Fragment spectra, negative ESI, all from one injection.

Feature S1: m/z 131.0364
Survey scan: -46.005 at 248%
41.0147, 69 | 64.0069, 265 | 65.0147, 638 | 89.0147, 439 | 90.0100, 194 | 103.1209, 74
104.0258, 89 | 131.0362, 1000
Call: Ion formula C6H3N4-; adduct and structure open. Class: Organonitrogen compounds. tR 0.6 min. Energy setting: 77.
Annotated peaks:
  64.0069: C3N2-•
  65.0147: C3HN2- loss of C3H2N2
  90.0100: C4N3- loss of C2H3N
  131.0362: precursor

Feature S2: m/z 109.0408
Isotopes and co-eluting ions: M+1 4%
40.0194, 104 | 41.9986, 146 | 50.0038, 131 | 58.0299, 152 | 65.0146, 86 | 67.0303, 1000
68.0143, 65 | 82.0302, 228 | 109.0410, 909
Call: Ion C5H5N2O-, likely [M-H]- of C5H6N2O; structure open. tR 0.6 min. Energy setting: 77.
Annotated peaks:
  40.0194: C2H2N- loss of C3H3NO
  41.9986: CNO- loss of C4H5N
  50.0038: C3N- loss of C2H5NO
  65.0146: C3HN2- loss of C2H4O
  67.0303: C3H3N2- loss of C2H2O
  68.0143: C3H2NO- loss of C2H3N
  82.0302: C4H4NO- loss of HCN
  109.0410: precursor
Candidates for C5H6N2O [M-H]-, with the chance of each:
  N-[(Z)-2-cyanoethenyl]acetamide, CC(=O)NC=CC#N 31%
  N-(1-cyanoethenyl)acetamide, C=C(C#N)NC(C)=O 8%
  not listed 61%

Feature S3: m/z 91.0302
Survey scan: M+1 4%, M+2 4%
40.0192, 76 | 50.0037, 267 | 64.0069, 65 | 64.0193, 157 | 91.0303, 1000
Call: Ion formula C5H3N2-; adduct and structure open. tR 0.6 min. Energy setting: 77.
Annotated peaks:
  50.0037: C3N- loss of C2H3N
  64.0069: C3N2-•
  64.0193: C4H2N- loss of HCN
  91.0303: precursor

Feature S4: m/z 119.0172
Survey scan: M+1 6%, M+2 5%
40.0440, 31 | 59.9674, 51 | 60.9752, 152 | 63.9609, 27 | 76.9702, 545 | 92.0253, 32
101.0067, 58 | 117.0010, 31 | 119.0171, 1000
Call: Tentative composition C4H7O2S-. tR 0.6 min. Energy setting: 77.
Annotated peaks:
  60.9752: CHOS- loss of C3H6O
  76.9702: CHO2S- loss of C3H6
  101.0067: C4H5OS- loss of H2O
  119.0171: precursor

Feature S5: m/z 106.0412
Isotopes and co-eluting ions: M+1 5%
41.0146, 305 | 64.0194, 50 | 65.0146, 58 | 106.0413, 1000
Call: Ion formula C5H4N3-; adduct and structure open. tR 0.6 min. Energy setting: 77.
Annotated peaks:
  64.0194: C4H2N- loss of CH2N2
  65.0146: C3HN2- loss of C2H3N
  106.0413: precursor

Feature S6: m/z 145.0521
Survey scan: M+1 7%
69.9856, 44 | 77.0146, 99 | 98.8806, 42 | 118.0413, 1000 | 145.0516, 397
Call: Ion C7H5N4-, likely [M-H]- of C7H6N4; structure open. tR 0.6 min. Energy setting: 77.
Annotated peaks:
  77.0146: C4HN2- loss of C3H4N2
  118.0413: C6H4N3- loss of HCN
  145.0516: precursor

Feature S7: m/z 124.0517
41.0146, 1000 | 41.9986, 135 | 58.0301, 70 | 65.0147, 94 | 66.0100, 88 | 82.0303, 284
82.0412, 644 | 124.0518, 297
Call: Ion formula C5H6N3O-; adduct and structure open. tR 0.6 min. Energy setting: 77.
Annotated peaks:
  41.9986: CNO- loss of C4H6N2
  58.0301: C2H4NO- loss of C3H2N2
  65.0147: C3HN2- loss of C2H5NO
  82.0303: C4H4NO- loss of CH2N2
  82.0412: C3H4N3- loss of C2H2O
  124.0518: precursor

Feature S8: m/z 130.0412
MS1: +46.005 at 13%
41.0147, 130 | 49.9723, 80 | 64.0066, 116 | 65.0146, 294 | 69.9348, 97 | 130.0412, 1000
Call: Ion formula C7H4N3-; adduct and structure open. tR 0.6 min. Energy setting: 77.
Annotated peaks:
  64.0066: C3N2-•
  65.0146: C3HN2- loss of C4H3N
  130.0412: precursor

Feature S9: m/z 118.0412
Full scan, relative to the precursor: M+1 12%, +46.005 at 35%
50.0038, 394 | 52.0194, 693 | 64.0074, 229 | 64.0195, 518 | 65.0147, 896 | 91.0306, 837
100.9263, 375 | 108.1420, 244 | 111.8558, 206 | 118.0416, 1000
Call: Ion formula C6H4N3-; adduct and structure open. tR 0.6 min. Energy setting: 77.
Annotated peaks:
  50.0038: C3N- loss of C3H4N2
  52.0194: C3H2N- loss of C3H2N2
  64.0074: C3N2-•
  64.0195: C4H2N- loss of C2H2N2
  65.0147: C3HN2- loss of C3H3N
  91.0306: C5H3N2- loss of HCN
  118.0416: precursor

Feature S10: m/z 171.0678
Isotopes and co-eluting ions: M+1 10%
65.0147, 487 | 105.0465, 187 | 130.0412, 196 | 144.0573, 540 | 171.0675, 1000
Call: Ion formula C9H7N4-; adduct and structure open. tR 0.6 min. Energy setting: 77.
Annotated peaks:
  65.0147: C3HN2-
  105.0465: C6H5N2- loss of C3H2N2
  130.0412: C7H4N3- loss of C2H3N
  144.0573: C8H6N3- loss of HCN
  171.0675: precursor

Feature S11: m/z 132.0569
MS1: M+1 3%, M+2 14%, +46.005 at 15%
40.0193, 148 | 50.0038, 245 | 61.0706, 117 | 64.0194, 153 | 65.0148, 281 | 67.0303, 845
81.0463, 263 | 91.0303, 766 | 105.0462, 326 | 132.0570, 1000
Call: Ion formula C7H6N3-; adduct and structure open. tR 0.6 min. Energy setting: 77.
Annotated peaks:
  40.0193: C2H2N- loss of C5H4N2
  50.0038: C3N- loss of C4H6N2
  64.0194: C4H2N- loss of C3H4N2
  65.0148: C3HN2- loss of C4H5N
  67.0303: C3H3N2- loss of C4H3N
  91.0303: C5H3N2- loss of C2H3N
  105.0462: C6H5N2- loss of HCN
  132.0570: precursor

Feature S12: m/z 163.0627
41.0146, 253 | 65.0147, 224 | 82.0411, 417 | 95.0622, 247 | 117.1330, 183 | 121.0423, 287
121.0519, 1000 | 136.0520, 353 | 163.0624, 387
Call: Ion C7H7N4O-, likely [M-H]- of C7H8N4O; structure open. tR 0.6 min. Energy setting: 77.
Annotated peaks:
  65.0147: C3HN2- loss of C4H6N2O
  82.0411: C3H4N3- loss of C4H3NO
  95.0622: C5H7N2- loss of C2N2O
  121.0519: C5H5N4- loss of C2H2O
  136.0520: C6H6N3O- loss of HCN
  163.0624: precursor
Candidates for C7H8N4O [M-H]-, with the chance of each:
  2,5-dimethyl-1H-[1,2,4]triazolo[1,5-a]pyrimidin-7-one, Cc1cc(=O)n2[nH]c(C)nc2n1 8%
  2-amino-5-methyl-6H-pyrazolo[1,5-a]pyrimidin-7-one, CC1=Nc2cc(N)nn2C(=O)C1 3%
  not listed 89%

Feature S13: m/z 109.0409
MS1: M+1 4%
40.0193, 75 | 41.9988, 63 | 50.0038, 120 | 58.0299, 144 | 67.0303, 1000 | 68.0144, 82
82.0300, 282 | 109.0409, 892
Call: Ion C5H5N2O-, likely [M-H]- of C5H6N2O; structure open. tR 0.7 min. Energy setting: 77.
Annotated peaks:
  40.0193: C2H2N- loss of C3H3NO
  41.9988: CNO- loss of C4H5N
  50.0038: C3N- loss of C2H5NO
  67.0303: C3H3N2- loss of C2H2O
  68.0144: C3H2NO- loss of C2H3N
  82.0300: C4H4NO- loss of HCN
  109.0409: precursor
Candidates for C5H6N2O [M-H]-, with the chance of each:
  N-[(Z)-2-cyanoethenyl]acetamide, CC(=O)NC=CC#N 31%
  N-(1-cyanoethenyl)acetamide, C=C(C#N)NC(C)=O 8%
  not listed 61%

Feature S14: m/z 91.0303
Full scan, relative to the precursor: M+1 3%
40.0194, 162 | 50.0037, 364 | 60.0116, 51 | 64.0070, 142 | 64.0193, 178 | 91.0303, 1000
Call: Ion formula C5H3N2-; adduct and structure open. tR 0.7 min. Energy setting: 77.
Annotated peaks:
  50.0037: C3N- loss of C2H3N
  64.0070: C3N2-•
  64.0193: C4H2N- loss of HCN
  91.0303: precursor

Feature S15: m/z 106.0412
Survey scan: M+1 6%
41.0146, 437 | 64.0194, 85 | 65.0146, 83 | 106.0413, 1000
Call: Ion C5H4N3-, likely [M-H]- of C5H5N3; structure open. tR 0.7 min. Energy setting: 77.
Annotated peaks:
  64.0194: C4H2N- loss of CH2N2
  65.0146: C3HN2- loss of C2H3N
  106.0413: precursor
Candidates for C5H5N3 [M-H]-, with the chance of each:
  5-ethynyl-1H-imidazol-2-amine, C#Cc1cnc(N)[nH]1 11%
  CC(CC#N)=NC#N (in silico) 4%
  not listed 85%

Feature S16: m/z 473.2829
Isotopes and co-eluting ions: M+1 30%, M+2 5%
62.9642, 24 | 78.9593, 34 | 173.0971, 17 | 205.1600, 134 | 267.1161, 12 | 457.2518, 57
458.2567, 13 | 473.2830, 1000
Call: Ion C28H42O4P-, likely [M-H]- of C28H43O4P; structure open. Class: Organic phosphoric acids and derivatives. tR 0.7 min. Energy setting: 77.
Annotated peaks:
  78.9593: O3P-
  173.0971: C12H13O-
  205.1600: C14H21O-
  267.1161: C14H20O3P-
  457.2518: C27H38O4P- loss of CH4
  473.2830: precursor
Candidates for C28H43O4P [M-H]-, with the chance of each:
  bis(2,4-ditert-butylphenyl) hydrogen phosphate, CC(C)(C)c1ccc(OP(=O)(O)Oc2ccc(C(C)(C)C)cc2C(C)(C)C)c(C(C)(C)C)c1 46%
  bis(3,5-ditert-butyl-4-hydroxyphenyl)phosphinic acid, CC(C)(C)c1cc(P(=O)(O)c2cc(C(C)(C)C)c(O)c(C(C)(C)C)c2)cc(C(C)(C)C)c1O 9%
  CC(C)(C)CC(C)(C)c1ccc(OP(=O)(O)Oc2ccc(C(C)(C)CC(C)(C)C)cc2)cc1 6%
  bis(3,5-ditert-butylphenyl) hydrogen phosphate, CC(C)(C)c1cc(OP(=O)(O)Oc2cc(C(C)(C)C)cc(C(C)(C)C)c2)cc(C(C)(C)C)c1 3%
  not listed 36%

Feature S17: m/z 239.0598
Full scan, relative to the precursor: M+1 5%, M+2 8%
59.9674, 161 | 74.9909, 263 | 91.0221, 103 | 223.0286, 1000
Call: Formula C8H16O6S ([M-H]-), rings plus double bonds: 1. No structure assigned. tR 0.7 min. Energy setting: 77.
Annotated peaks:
  74.9909: C2H3OS-
  91.0221: C3H7OS-
  223.0286: C7H11O6S- loss of CH4

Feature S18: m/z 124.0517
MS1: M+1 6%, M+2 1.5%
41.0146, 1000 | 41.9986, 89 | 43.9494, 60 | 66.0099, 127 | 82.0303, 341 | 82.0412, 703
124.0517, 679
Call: Ion formula C5H6N3O-; adduct and structure open. tR 0.7 min. Energy setting: 77.
Annotated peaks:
  41.9986: CNO- loss of C4H6N2
  82.0303: C4H4NO- loss of CH2N2
  82.0412: C3H4N3- loss of C2H2O
  124.0517: precursor

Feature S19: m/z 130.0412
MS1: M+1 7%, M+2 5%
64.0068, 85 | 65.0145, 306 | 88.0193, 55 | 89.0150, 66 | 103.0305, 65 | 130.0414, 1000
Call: Ion formula C7H4N3-; adduct and structure open. tR 0.7 min. Energy setting: 77.
Annotated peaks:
  64.0068: C3N2-•
  65.0145: C3HN2- loss of C4H3N
  130.0414: precursor

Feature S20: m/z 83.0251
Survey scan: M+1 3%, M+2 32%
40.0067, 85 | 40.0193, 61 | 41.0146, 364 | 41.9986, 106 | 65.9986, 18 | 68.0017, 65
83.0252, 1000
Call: Ion C3H3N2O-, likely [M-H]- of C3H4N2O; structure open. tR 0.7 min. Energy setting: 77.
Annotated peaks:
  40.0193: C2H2N- loss of HNCO
  41.9986: CNO- loss of C2H3N
  65.9986: C3NO- loss of NH3
  68.0017: C2N2O-•
  83.0252: precursor
Candidates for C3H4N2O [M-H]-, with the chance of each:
  N-cyanoacetamide, CC(=O)NC#N 25%
  not listed 75%

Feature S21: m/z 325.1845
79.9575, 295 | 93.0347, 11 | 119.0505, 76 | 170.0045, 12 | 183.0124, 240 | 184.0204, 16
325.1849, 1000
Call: Ion C18H29O3S-, likely [M-H]- of C18H30O3S; structure open. Class: Benzene and substituted derivatives. tR 0.7 min. Energy setting: 77.
Annotated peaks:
  119.0505: C8H7O-
  183.0124: C8H7O3S-
  325.1849: precursor
Candidates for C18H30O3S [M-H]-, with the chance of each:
  4-dodecan-3-ylbenzenesulfonic acid, CCCCCCCCCC(CC)c1ccc(S(=O)(=O)O)cc1 14%
  2-dodecan-3-ylbenzenesulfonic acid, CCCCCCCCCC(CC)c1ccccc1S(=O)(=O)O 5%
  4-dodecan-2-ylbenzenesulfonic acid, CCCCCCCCCCC(C)c1ccc(S(=O)(=O)O)cc1 5%
  not listed 76%

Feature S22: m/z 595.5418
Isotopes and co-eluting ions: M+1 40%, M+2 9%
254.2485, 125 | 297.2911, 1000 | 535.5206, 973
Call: Ion formula C36H71N2O4-; adduct and structure open. Class: Fatty Acyls. tR 0.7 min. Energy setting: 77.
Annotated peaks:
  254.2485: C16H32NO-
  297.2911: C18H37N2O-
  535.5206: C34H67N2O2- loss of C2H4O2

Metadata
Sample origin: Escherichia coli
Instrument: Thermo Orbitrap Exploris 240
Time: 4 h
Treatment: untreated growth control
Material: bacterial cell pellet
Strain: clinical isolate
Data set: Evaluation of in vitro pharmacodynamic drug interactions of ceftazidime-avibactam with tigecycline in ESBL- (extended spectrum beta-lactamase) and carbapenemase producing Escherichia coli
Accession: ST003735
